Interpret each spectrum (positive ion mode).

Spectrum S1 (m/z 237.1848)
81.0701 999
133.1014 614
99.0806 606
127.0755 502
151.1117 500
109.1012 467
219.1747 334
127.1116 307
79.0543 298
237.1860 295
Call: The ion is C15H25O2+. It comes off at 990 s.
Fragment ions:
- 79.0543 C6H7+
- 81.0701 C6H9+
- 99.0806 C6H11O+
- 109.1012 C8H13+
- 127.0755 C7H11O2+
- 127.1116 C8H15O+
- 133.1014 C10H13+
- 151.1117 C10H15O+
- 219.1747 C15H23O+
- 237.1860 C15H25O2+ precursor

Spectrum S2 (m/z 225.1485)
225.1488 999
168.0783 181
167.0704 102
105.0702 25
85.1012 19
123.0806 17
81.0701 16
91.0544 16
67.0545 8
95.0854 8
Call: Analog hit: Germicidin A | CCc1c(O)cc(C(C)CC)oc1=O | [M+H]+ | delta +28.0313 | +C2H4. (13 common, 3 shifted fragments) Ion C13H21O3+, neutral C13H20O3. The formula is firmer than the structure. It comes off at 1059 s.
Fragment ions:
- 67.0545 C5H7+
- 81.0701 C6H9+
- 85.1012 C6H13+
- 91.0544 C7H7+
- 95.0854 C7H11+
- 105.0702 C8H9+
- 123.0806 C8H11O+
- 167.0704 C9H11O3+
- 168.0783 C9H12O3+•
- 225.1488 C13H21O3+ precursor

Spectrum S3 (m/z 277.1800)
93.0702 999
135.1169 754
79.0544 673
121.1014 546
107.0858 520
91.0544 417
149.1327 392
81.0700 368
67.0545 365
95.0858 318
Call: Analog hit: Oxandrolone | CC12COC(=O)CC1CCC1C2CCC2(C)C1CCC2(C)O | [M+H]+ | delta -30.0470 | -C2H6. (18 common, 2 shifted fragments) Likely C17H24O3, observed as [M+H]+. The formula is firmer than the structure. It comes off at 1068 s.
Fragment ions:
- 67.0545 C5H7+
- 79.0544 C6H7+
- 81.0700 C6H9+
- 91.0544 C7H7+
- 93.0702 C7H9+
- 95.0858 C7H11+
- 107.0858 C8H11+
- 121.1014 C9H13+
- 135.1169 C10H15+
- 149.1327 C11H17+

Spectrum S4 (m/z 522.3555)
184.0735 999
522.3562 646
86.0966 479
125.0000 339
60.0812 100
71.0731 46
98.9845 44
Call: The ion is C26H53NO7P+. Class: Glycerophospholipids. It comes off at 1096 s.
Fragment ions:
- 60.0812 C3H10N+
- 86.0966 C5H12N+
- 98.9845 H4O4P+
- 125.0000 C2H6O4P+
- 184.0735 C5H15NO4P+
- 522.3562 C26H53NO7P+ precursor

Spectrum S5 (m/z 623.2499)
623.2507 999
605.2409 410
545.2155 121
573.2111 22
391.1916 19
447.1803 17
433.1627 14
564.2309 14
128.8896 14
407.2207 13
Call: Best formula C32H38ClF3N2O5 as [M+H]+; not identified further. It comes off at 1149 s.
Fragment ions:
- 447.1803 C25H27ClF3N2+
- 605.2409 C32H37ClF3N2O4+
- 623.2507 C32H39ClF3N2O5+ precursor

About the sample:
Source: Camellia sinensis
Instrument: Thermo Q-Exactive Focus
Time: 2 years storage
Factory: Yunnan Menghai Tea Factory
Treatment: Pu-erh tea
Material: dark tea leaves
Project: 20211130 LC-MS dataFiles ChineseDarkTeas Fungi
Keywords: Chinese dark teas, fungi
MassIVE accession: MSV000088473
